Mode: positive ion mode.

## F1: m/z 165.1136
83.060 / 51 (C4H7N2+ (loss of C4H6N2))
107.060 / 30 (C6H7N2+ (loss of C2H6N2))
123.092 / 3 (C7H11N2+ (loss of CH2N2))
124.087 / 24 (C6H10N3+ (loss of C2H3N))
148.087 / 72 (C8H10N3+ (loss of NH3))
165.113 / 100 (precursor)
ID: The ion is C8H13N4+. RT = 544 s

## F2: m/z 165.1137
83.060 / 52 (C4H7N2+ (loss of C4H6N2))
107.060 / 29 (C6H7N2+ (loss of C2H6N2))
123.092 / 3 (C7H11N2+ (loss of CH2N2))
124.087 / 27 (C6H10N3+ (loss of C2H3N))
148.087 / 71 (C8H10N3+ (loss of NH3))
165.113 / 100 (precursor)
ID: The ion is C8H13N4+. RT = 551 s

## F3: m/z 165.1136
83.060 / 52 (C4H7N2+ (loss of C4H6N2))
107.060 / 30 (C6H7N2+ (loss of C2H6N2))
124.087 / 26 (C6H10N3+ (loss of C2H3N))
148.087 / 67 (C8H10N3+ (loss of NH3))
165.114 / 100 (precursor)
ID: The ion is C8H13N4+. RT = 556 s

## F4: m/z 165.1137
83.060 / 51 (C4H7N2+ (loss of C4H6N2))
107.060 / 28 (C6H7N2+ (loss of C2H6N2))
123.092 / 4 (C7H11N2+ (loss of CH2N2))
124.087 / 26 (C6H10N3+ (loss of C2H3N))
148.087 / 71 (C8H10N3+ (loss of NH3))
165.114 / 100 (precursor)
ID: The ion is C8H13N4+. RT = 567 s

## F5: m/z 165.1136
83.060 / 50 (C4H7N2+ (loss of C4H6N2))
107.060 / 28 (C6H7N2+ (loss of C2H6N2))
123.091 / 4 (C7H11N2+ (loss of CH2N2))
124.087 / 27 (C6H10N3+ (loss of C2H3N))
148.087 / 66 (C8H10N3+ (loss of NH3))
165.113 / 100 (precursor)
ID: The ion is C8H13N4+. RT = 574 s

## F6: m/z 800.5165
79.054 / 6 (C6H7+)
81.070 / 5 (C6H9+)
86.096 / 45 (C5H12N+)
95.085 / 5 (C7H11+)
105.070 / 5 (C8H9+)
125.000 / 6
146.982 / 65 (C2H5NaO4P+)
184.073 / 100
311.258 / 6 (C19H35O3+)
395.671 / 4
491.350 / 4
617.452 / 59
741.441 / 30
800.510 / 20
ID: The ion is C44H76NNaO8P+. Class: Glycerophospholipids. RT = 575 s

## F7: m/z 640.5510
81.070 / 4 (C6H9+)
83.086 / 4 (C6H11+)
85.028 / 74 (C4H5O2+)
95.086 / 7 (C7H11+)
97.101 / 6 (C7H13+)
109.101 / 5 (C8H13+)
118.086 / 4 (C5H12NO2+)
144.102 / 4 (C7H14NO2+)
177.163 / 5 (C13H21+)
195.173 / 4 (C13H23O+)
297.206 / 13 (C17H29O4+)
640.550 / 100 (precursor)
ID: Ion formula probably C38H74NO6+. RT = 576 s

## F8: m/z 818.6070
86.096 / 13 (C5H12N+)
125.000 / 6 (C2H6O4P+)
184.073 / 100
818.603 / 11 (precursor)
ID: Level 3: PC O-40:7 | C48H84NO7P | [M+H]+. RT = 582 s

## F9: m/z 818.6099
86.096 / 15 (C5H12N+)
125.000 / 5 (C2H6O4P+)
184.073 / 100
629.440 / 9
731.542 / 9
818.603 / 17 (precursor)
ID: ether phosphatidylcholine; PC O-40:7; C48H84NO7P; [M+H]+. RT = 584 s

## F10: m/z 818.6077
86.096 / 12 (C5H12N+)
125.000 / 4 (C2H6O4P+)
184.073 / 100
629.438 / 13
731.543 / 7
818.610 / 12 (precursor)
ID: Level 3: PC O-40:7 | C48H84NO7P | [M+H]+. RT = 585 s

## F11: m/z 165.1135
83.060 / 47 (C4H7N2+ (loss of C4H6N2))
107.060 / 26 (C6H7N2+ (loss of C2H6N2))
123.091 / 3 (C7H11N2+ (loss of CH2N2))
124.087 / 25 (C6H10N3+ (loss of C2H3N))
148.087 / 69 (C8H10N3+ (loss of NH3))
165.113 / 100 (precursor)
ID: The ion is C8H13N4+. RT = 586 s

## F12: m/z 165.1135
83.060 / 44 (C4H7N2+ (loss of C4H6N2))
107.060 / 27 (C6H7N2+ (loss of C2H6N2))
123.092 / 3 (C7H11N2+ (loss of CH2N2))
124.087 / 28 (C6H10N3+ (loss of C2H3N))
148.087 / 76 (C8H10N3+ (loss of NH3))
165.113 / 100 (precursor)
ID: The ion is C8H13N4+. RT = 606 s

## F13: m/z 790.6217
104.107 / 100 (C5H14NO+)
132.102 / 18 (C6H14NO2+)
184.073 / 7
790.619 / 74 (precursor)
ID: The ion is C47H84NO8+. Class: Glycerolipids. RT = 607 s

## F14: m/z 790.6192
104.107 / 100 (C5H14NO+)
132.102 / 21 (C6H14NO2+)
184.073 / 6
790.618 / 84 (precursor)
ID: The ion is C47H84NO8+. Class: Glycerolipids. RT = 608 s

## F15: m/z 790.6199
86.096 / 6 (C5H12N+)
104.107 / 100 (C5H14NO+)
132.102 / 21 (C6H14NO2+)
184.073 / 5
790.620 / 88 (precursor)
ID: The ion is C47H84NO8+. Class: Glycerolipids. RT = 613 s

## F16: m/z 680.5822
81.070 / 7 (C6H9+)
83.086 / 4 (C6H11+)
85.028 / 45 (C4H5O2+)
95.086 / 15 (C7H11+)
97.101 / 6 (C7H13+)
109.101 / 8 (C8H13+)
111.117 / 3 (C8H15+)
121.101 / 2 (C9H13+)
123.117 / 5 (C9H15+)
135.117 / 2 (C10H15+)
137.132 / 3 (C10H17+)
144.102 / 3
193.195 / 5 (C14H25+)
680.581 / 100 (precursor)
ID: The ion is best explained as C41H78NO6+. RT = 618 s

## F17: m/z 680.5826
81.070 / 13 (C6H9+)
83.086 / 6 (C6H11+)
85.029 / 48 (C4H5O2+)
95.085 / 18 (C7H11+)
97.101 / 8 (C7H13+)
109.101 / 11 (C8H13+)
123.117 / 6 (C9H15+)
137.132 / 3 (C10H17+)
144.102 / 5
193.195 / 6 (C14H25+)
217.194 / 3 (C16H25+)
235.207 / 3
297.203 / 3
680.582 / 100 (precursor)
ID: Formula only (level 4): ion C41H78NO6+; adduct uncertain. RT = 628 s

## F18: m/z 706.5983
81.070 / 13 (C6H9+)
83.086 / 5 (C6H11+)
85.028 / 41 (C4H5O2+)
95.086 / 24 (C7H11+)
97.101 / 4 (C7H13+)
109.101 / 17 (C8H13+)
111.116 / 5 (C8H15+)
123.116 / 5 (C9H15+)
137.132 / 3 (C10H17+)
144.102 / 4 (C7H14NO2+)
193.195 / 10 (C14H25+)
217.194 / 4 (C16H25+)
487.870 / 3
706.596 / 100 (precursor)
ID: Ion formula probably C43H80NO6+. RT = 637 s

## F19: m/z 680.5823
81.070 / 13 (C6H9+)
85.028 / 59 (C4H5O2+)
89.060 / 9
95.086 / 17 (C7H11+)
97.101 / 9 (C7H13+)
109.101 / 12 (C8H13+)
123.080 / 4 (C8H11O+)
123.117 / 8 (C9H15+)
133.086 / 5
144.102 / 4
165.163 / 5 (C12H21+)
193.195 / 4 (C14H25+)
337.239 / 4
680.580 / 100 (precursor)
ID: Precursor ion composition C41H78NO6+; no structure assigned. RT = 640 s

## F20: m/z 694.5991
79.054 / 3 (C6H7+)
81.070 / 14 (C6H9+)
83.086 / 4 (C6H11+)
85.028 / 57 (C4H5O2+)
95.085 / 24 (C7H11+)
97.101 / 6 (C7H13+)
109.101 / 15 (C8H13+)
121.101 / 5 (C9H13+)
123.117 / 6 (C9H15+)
144.102 / 4 (C7H14NO2+)
166.097 / 4
193.196 / 4
549.294 / 4
694.596 / 100 (precursor)
ID: Ion formula probably C42H80NO6+. RT = 672 s

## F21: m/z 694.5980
81.070 / 8 (C6H9+)
83.085 / 5 (C6H11+)
85.029 / 49 (C4H5O2+)
95.086 / 20 (C7H11+)
97.101 / 6 (C7H13+)
109.101 / 9 (C8H13+)
123.117 / 7 (C9H15+)
294.181 / 3
328.302 / 4
586.013 / 3
694.597 / 100 (precursor)
ID: Ion formula probably C42H80NO6+. RT = 679 s

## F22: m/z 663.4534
327.078 / 17
383.141 / 32 (C22H24O4P+)
439.203 / 53 (C26H32O4P+)
495.266 / 100 (C30H40O4P+)
551.328 / 54 (C34H48O4P+)
607.391 / 34 (C38H56O4P+ (loss of C4H8))
663.454 / 8 (precursor)
ID: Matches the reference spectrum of Tris(2,4-di-tert-butylphenyl)phosphate. Formula C42H63O4P, ion [M+H]+, structure P(=O)(Oc1ccc(C(C)(C)C)cc1C(C)(C)C)(Oc1ccc(C(C)(C)C)cc1C(C)(C)C)Oc1ccc(C(C)(C)C)cc1C(C)(C)C. Class: Organic acids and derivatives > Organic phosphoric acids and derivatives. RT = 710 s

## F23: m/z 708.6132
81.070 / 13 (C6H9+)
83.086 / 5 (C6H11+)
85.028 / 51 (C4H5O2+)
90.106 / 3
95.085 / 20 (C7H11+)
97.101 / 6 (C7H13+)
109.101 / 14 (C8H13+)
111.117 / 4 (C8H15+)
123.117 / 5 (C9H15+)
125.096 / 4 (C8H13O+)
165.164 / 4 (C12H21+)
193.194 / 6 (C14H25+)
706.743 / 4
708.612 / 100 (precursor)
ID: Formula only (level 4): C43H78O6, [M+NH4]+. RT = 725 s

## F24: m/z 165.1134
83.060 / 55 (C4H7N2+ (loss of C4H6N2))
107.060 / 22 (C6H7N2+ (loss of C2H6N2))
123.092 / 3 (C7H11N2+ (loss of CH2N2))
124.087 / 30 (C6H10N3+ (loss of C2H3N))
148.087 / 66 (C8H10N3+ (loss of NH3))
165.114 / 100 (precursor)
ID: The ion is C8H13N4+. RT = 766 s

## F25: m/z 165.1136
83.060 / 45 (C4H7N2+ (loss of C4H6N2))
107.060 / 49 (C6H7N2+ (loss of C2H6N2))
124.087 / 25 (C6H10N3+ (loss of C2H3N))
148.087 / 92 (C8H10N3+ (loss of NH3))
165.113 / 100 (precursor)
ID: The ion is C8H13N4+. RT = 823 s

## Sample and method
Species: Tunicata
Instrument: 6545 Q-TOF LC/MS
Preparation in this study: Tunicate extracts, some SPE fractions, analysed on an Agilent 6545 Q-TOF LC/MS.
Material: tunicate
Method: Agilent 6545 Q-TOF LC/MS
Study: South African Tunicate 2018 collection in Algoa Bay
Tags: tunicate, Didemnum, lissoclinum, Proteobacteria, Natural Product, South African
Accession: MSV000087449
